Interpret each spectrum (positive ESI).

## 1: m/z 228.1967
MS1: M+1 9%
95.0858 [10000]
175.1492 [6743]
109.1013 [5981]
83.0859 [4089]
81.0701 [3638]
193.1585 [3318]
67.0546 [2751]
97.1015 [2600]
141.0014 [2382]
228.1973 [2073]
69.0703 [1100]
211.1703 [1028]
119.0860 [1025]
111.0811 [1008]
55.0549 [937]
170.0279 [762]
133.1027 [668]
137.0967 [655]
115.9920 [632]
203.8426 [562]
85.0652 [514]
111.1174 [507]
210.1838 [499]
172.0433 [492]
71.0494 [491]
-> Ion formula C13H26NO2+; adduct and structure open. (p = 1.00). Elutes at 14.6 min. Collision energy 30.
Peak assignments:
- 55.0549 C4H7+
- 67.0546 C5H7+
- 69.0703 C5H9+
- 71.0494 C4H7O+
- 81.0701 C6H9+
- 83.0859 C6H11+
- 85.0652 C5H9O+
- 95.0858 C7H11+
- 97.1015 C7H13+
- 109.1013 C8H13+
- 111.0811 C7H11O+
- 111.1174 C8H15+
- 119.0860 C9H11+
- 175.1492 C13H19+ loss of 2 H2O + NH3
- 193.1585 C13H21O+ loss of H2O + NH3
- 211.1703 C13H23O2+ loss of NH3
- 228.1973 C13H26NO2+ (precursor)

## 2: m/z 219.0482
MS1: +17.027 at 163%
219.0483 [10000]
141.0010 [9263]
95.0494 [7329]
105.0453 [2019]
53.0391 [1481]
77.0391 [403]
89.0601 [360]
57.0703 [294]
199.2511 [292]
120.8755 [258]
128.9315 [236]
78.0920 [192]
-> C12H11O2S+; most likely C12H10O2S as [M+H]+. No structure assigned. Likely class: Benzene and substituted derivatives. (p = 1.00). Elutes at 14.6 min. Collision energy 30.
Chance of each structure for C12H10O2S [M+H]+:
- Diphenylsulfone, O=S(=O)(c1ccccc1)c1ccccc1, p=47%
- something else, p=53%
Peak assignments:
- 53.0391 C4H5+
- 77.0391 C6H5+
- 95.0494 C6H7O+
- 141.0010 C6H5O2S+ loss of C6H6
- 219.0483 C12H11O2S+ (precursor)

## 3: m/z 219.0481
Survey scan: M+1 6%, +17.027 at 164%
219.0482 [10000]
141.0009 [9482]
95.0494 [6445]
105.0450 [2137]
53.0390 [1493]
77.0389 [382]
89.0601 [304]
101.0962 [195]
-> C12H11O2S+; most likely C12H10O2S as [M+H]+. No structure assigned. Likely class: Benzene and substituted derivatives. (p = 1.00). Elutes at 14.6 min. Collision energy 30.
Chance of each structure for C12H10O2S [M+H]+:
- Diphenylsulfone, O=S(=O)(c1ccccc1)c1ccccc1, p=47%
- something else, p=53%
Peak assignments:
- 53.0390 C4H5+
- 77.0389 C6H5+
- 95.0494 C6H7O+
- 141.0009 C6H5O2S+ loss of C6H6
- 219.0482 C12H11O2S+ (precursor)

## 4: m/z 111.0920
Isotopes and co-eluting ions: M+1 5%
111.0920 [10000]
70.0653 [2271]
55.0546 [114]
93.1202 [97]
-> Ion formula C6H11N2+; adduct and structure open. (p = 0.99). Elutes at 14.6 min. Collision energy 30.
Peak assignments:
- 55.0546 C4H7+ loss of C2H4N2
- 70.0653 C4H8N+ loss of C2H3N
- 111.0920 C6H11N2+ (precursor)

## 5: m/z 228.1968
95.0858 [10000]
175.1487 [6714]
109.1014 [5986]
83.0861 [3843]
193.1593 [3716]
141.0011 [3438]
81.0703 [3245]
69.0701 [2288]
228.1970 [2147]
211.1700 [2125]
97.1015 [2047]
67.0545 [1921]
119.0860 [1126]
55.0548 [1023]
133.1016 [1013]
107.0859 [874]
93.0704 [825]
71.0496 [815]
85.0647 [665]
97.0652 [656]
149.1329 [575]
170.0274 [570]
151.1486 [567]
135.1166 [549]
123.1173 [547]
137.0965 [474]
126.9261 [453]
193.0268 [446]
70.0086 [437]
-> Ion formula C13H26NO2+; adduct and structure open. Likely class: Fatty Acyls. (p = 1.00). Elutes at 14.6 min. Collision energy 30.
Peak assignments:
- 55.0548 C4H7+
- 67.0545 C5H7+
- 69.0701 C5H9+
- 71.0496 C4H7O+
- 81.0703 C6H9+
- 83.0861 C6H11+
- 85.0647 C5H9O+
- 93.0704 C7H9+
- 95.0858 C7H11+
- 97.0652 C6H9O+
- 97.1015 C7H13+
- 107.0859 C8H11+
- 109.1014 C8H13+
- 119.0860 C9H11+
- 123.1173 C9H15+
- 133.1016 C10H13+ loss of C3H13NO2
- 135.1166 C10H15+ loss of C3H11NO2
- 149.1329 C11H17+ loss of C2H9NO2
- 151.1486 C11H19+ loss of C2H7NO2
- 175.1487 C13H19+ loss of 2 H2O + NH3
- 193.1593 C13H21O+ loss of H2O + NH3
- 211.1700 C13H23O2+ loss of NH3
- 228.1970 C13H26NO2+ (precursor)

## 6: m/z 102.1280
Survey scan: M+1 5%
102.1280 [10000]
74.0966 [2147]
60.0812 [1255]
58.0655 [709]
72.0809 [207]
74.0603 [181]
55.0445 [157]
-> Ion formula C6H16N+; adduct and structure open. Likely class: Organonitrogen compounds. (p = 1.00). Elutes at 14.5 min. Collision energy 30.
Peak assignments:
- 58.0655 C3H8N+ loss of C3H8
- 60.0812 C3H10N+ loss of C3H6
- 72.0809 C4H10N+ loss of C2H6
- 74.0966 C4H12N+ loss of C2H4
- 102.1280 C6H16N+ (precursor)

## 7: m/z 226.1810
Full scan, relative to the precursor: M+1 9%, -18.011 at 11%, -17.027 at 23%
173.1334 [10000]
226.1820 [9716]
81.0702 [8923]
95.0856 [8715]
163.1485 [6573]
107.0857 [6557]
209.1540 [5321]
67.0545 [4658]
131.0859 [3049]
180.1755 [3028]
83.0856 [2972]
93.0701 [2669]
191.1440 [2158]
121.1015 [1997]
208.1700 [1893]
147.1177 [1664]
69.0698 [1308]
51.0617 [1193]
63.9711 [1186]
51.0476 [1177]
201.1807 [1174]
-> Ion formula C13H24NO2+; adduct and structure open. (p = 0.98). Elutes at 14.6 min. Collision energy 30.
Peak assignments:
- 67.0545 C5H7+
- 69.0698 C5H9+
- 81.0702 C6H9+
- 83.0856 C6H11+
- 93.0701 C7H9+
- 95.0856 C7H11+
- 107.0857 C8H11+
- 121.1015 C9H13+
- 131.0859 C10H11+ loss of C3H13NO2
- 147.1177 C11H15+ loss of C2H9NO2
- 163.1485 C12H19+ loss of CH5NO2
- 173.1334 C13H17+ loss of 2 H2O + NH3
- 180.1755 C12H22N+ loss of CH2O2
- 191.1440 C13H19O+ loss of H2O + NH3
- 208.1700 C13H22NO+ loss of H2O
- 209.1540 C13H21O2+ loss of NH3
- 226.1820 C13H24NO2+ (precursor)

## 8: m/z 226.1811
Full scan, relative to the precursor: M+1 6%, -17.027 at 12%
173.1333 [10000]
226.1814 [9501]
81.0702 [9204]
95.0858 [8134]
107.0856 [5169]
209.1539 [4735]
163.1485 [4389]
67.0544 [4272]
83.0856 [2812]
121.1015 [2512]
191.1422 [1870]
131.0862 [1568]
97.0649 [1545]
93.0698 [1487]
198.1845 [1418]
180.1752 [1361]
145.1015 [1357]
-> Ion formula C13H24NO2+; adduct and structure open. (p = 0.98). Elutes at 14.5 min. Collision energy 30.
Peak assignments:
- 67.0544 C5H7+
- 81.0702 C6H9+
- 83.0856 C6H11+
- 93.0698 C7H9+
- 95.0858 C7H11+
- 97.0649 C6H9O+
- 107.0856 C8H11+
- 121.1015 C9H13+
- 131.0862 C10H11+ loss of C3H13NO2
- 145.1015 C11H13+ loss of C2H11NO2
- 163.1485 C12H19+ loss of CH5NO2
- 173.1333 C13H17+ loss of 2 H2O + NH3
- 180.1752 C12H22N+ loss of CH2O2
- 209.1539 C13H21O2+ loss of NH3
- 226.1814 C13H24NO2+ (precursor)

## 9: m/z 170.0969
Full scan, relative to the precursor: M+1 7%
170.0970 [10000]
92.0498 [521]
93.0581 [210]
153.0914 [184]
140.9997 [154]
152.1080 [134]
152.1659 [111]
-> Ion formula C12H12N+; adduct and structure open. Likely class: Benzene and substituted derivatives. (p = 0.99). Elutes at 14.6 min. Collision energy 30.
Peak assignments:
- 92.0498 C6H6N+ loss of C6H6
- 93.0581 C6H7N+•
- 170.0970 C12H12N+ (precursor)

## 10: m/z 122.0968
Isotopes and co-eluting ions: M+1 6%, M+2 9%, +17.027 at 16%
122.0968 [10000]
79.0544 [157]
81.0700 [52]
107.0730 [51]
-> Ion formula C8H12N+; adduct and structure open. (p = 1.00). Elutes at 14.5 min. Collision energy 30.
Peak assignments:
- 79.0544 C6H7+ loss of C2H5N
- 81.0700 C6H9+ loss of C2H3N
- 107.0730 C7H9N+•
- 122.0968 C8H12N+ (precursor)

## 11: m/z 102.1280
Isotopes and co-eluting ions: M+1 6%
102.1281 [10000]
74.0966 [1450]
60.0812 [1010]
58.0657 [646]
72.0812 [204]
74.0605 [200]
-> Ion formula C6H16N+; adduct and structure open. Likely class: Organonitrogen compounds. (p = 1.00). Elutes at 14.6 min. Collision energy 30.
Peak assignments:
- 58.0657 C3H8N+ loss of C3H8
- 60.0812 C3H10N+ loss of C3H6
- 72.0812 C4H10N+ loss of C2H6
- 74.0966 C4H12N+ loss of C2H4
- 102.1281 C6H16N+ (precursor)

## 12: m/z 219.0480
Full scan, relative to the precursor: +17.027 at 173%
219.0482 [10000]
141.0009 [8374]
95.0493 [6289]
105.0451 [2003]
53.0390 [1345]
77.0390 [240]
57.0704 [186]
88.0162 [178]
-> Ion formula C12H11O2S+; adduct and structure open. Likely class: Benzene and substituted derivatives. (p = 1.00). Elutes at 14.7 min. Collision energy 30.
Peak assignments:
- 53.0390 C4H5+
- 95.0493 C6H7O+
- 141.0009 C6H5O2S+ loss of C6H6
- 219.0482 C12H11O2S+ (precursor)

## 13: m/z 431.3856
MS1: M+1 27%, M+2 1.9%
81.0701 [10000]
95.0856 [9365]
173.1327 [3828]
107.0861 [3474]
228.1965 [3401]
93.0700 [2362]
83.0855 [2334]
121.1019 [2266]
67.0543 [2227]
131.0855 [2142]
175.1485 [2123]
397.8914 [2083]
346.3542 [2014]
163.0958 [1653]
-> The ion is best explained as C24H51N2O4+. Elutes at 14.5 min. Collision energy 30.
Peak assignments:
- 67.0543 C5H7+
- 81.0701 C6H9+
- 83.0855 C6H11+
- 93.0700 C7H9+
- 95.0856 C7H11+
- 107.0861 C8H11+
- 121.1019 C9H13+
- 131.0855 C10H11+
- 173.1327 C13H17+
- 175.1485 C13H19+
- 228.1965 C13H26NO2+

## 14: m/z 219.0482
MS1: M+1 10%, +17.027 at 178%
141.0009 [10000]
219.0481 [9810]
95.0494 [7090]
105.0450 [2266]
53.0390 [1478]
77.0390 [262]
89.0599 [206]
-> Ion formula C12H11O2S+; adduct and structure open. Likely class: Benzene and substituted derivatives. (p = 1.00). Elutes at 14.5 min. Collision energy 30.
Peak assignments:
- 53.0390 C4H5+
- 95.0494 C6H7O+
- 141.0009 C6H5O2S+ loss of C6H6
- 219.0481 C12H11O2S+ (precursor)

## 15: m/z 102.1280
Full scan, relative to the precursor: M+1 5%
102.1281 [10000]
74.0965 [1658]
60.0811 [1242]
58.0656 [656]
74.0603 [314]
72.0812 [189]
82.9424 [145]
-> Ion formula C6H16N+; adduct and structure open. Likely class: Organonitrogen compounds. (p = 1.00). Elutes at 14.6 min. Collision energy 30.
Peak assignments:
- 58.0656 C3H8N+ loss of C3H8
- 60.0811 C3H10N+ loss of C3H6
- 72.0812 C4H10N+ loss of C2H6
- 74.0965 C4H12N+ loss of C2H4
- 102.1281 C6H16N+ (precursor)

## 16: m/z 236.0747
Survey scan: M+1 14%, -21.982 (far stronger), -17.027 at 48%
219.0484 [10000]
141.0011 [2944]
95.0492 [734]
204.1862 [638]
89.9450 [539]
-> C12H10O2S, seen as [M+NH4]+; assigned to Diphenylsulfone, O=S(=O)(c1ccccc1)c1ccccc1. Likely class: Benzene and substituted derivatives. (p = 0.95). Elutes at 14.6 min. Collision energy 30.
Chance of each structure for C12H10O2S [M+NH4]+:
- Diphenylsulfone, O=S(=O)(c1ccccc1)c1ccccc1, p=95%
- something else, p=5%
Peak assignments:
- 95.0492 C6H7O+
- 141.0011 C6H5O2S+ (piece *S(=O)(=O)c1ccccc1)
- 219.0484 C12H11O2S+ loss of NH3

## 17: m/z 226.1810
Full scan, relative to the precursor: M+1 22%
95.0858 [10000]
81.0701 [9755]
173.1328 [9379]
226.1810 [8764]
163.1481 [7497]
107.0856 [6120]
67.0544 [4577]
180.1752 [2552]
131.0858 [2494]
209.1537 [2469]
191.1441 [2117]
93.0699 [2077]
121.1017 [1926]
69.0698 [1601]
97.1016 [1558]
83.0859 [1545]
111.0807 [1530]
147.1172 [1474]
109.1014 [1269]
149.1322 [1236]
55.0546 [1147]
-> Ion formula C13H24NO2+; adduct and structure open. (p = 0.98). Elutes at 14.6 min. Collision energy 30.
Peak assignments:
- 55.0546 C4H7+
- 67.0544 C5H7+
- 69.0698 C5H9+
- 81.0701 C6H9+
- 83.0859 C6H11+
- 93.0699 C7H9+
- 95.0858 C7H11+
- 97.1016 C7H13+
- 107.0856 C8H11+
- 109.1014 C8H13+
- 111.0807 C7H11O+
- 121.1017 C9H13+
- 131.0858 C10H11+ loss of C3H13NO2
- 147.1172 C11H15+ loss of C2H9NO2
- 149.1322 C11H17+ loss of C2H7NO2
- 163.1481 C12H19+ loss of CH5NO2
- 173.1328 C13H17+ loss of 2 H2O + NH3
- 180.1752 C12H22N+ loss of CH2O2
- 191.1441 C13H19O+ loss of H2O + NH3
- 209.1537 C13H21O2+ loss of NH3
- 226.1810 C13H24NO2+ (precursor)

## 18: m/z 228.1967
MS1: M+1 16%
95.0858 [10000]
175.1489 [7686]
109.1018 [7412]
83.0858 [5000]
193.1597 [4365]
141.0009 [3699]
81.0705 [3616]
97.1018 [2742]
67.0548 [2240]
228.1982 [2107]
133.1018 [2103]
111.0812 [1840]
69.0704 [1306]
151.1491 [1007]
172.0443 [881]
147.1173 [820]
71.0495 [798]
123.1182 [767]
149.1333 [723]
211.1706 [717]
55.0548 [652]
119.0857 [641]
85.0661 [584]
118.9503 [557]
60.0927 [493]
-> Ion formula C13H26NO2+; adduct and structure open. Likely class: Fatty Acyls. (p = 1.00). Elutes at 14.5 min. Collision energy 30.
Peak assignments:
- 55.0548 C4H7+
- 67.0548 C5H7+
- 69.0704 C5H9+
- 71.0495 C4H7O+
- 81.0705 C6H9+
- 83.0858 C6H11+
- 95.0858 C7H11+
- 97.1018 C7H13+
- 109.1018 C8H13+
- 111.0812 C7H11O+
- 119.0857 C9H11+
- 133.1018 C10H13+ loss of C3H13NO2
- 147.1173 C11H15+ loss of C2H11NO2
- 149.1333 C11H17+ loss of C2H9NO2
- 151.1491 C11H19+ loss of C2H7NO2
- 175.1489 C13H19+ loss of 2 H2O + NH3
- 193.1597 C13H21O+ loss of H2O + NH3
- 211.1706 C13H23O2+ loss of NH3
- 228.1982 C13H26NO2+ (precursor)

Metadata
Sample origin: Homo sapiens
MS platform: Thermo Q Exactive Plus Orbitrap
Method: HILIC, positive mode
Material: jejunum lumen supernatant
Time: time point 15
Sample: factor: Time point 15
Title: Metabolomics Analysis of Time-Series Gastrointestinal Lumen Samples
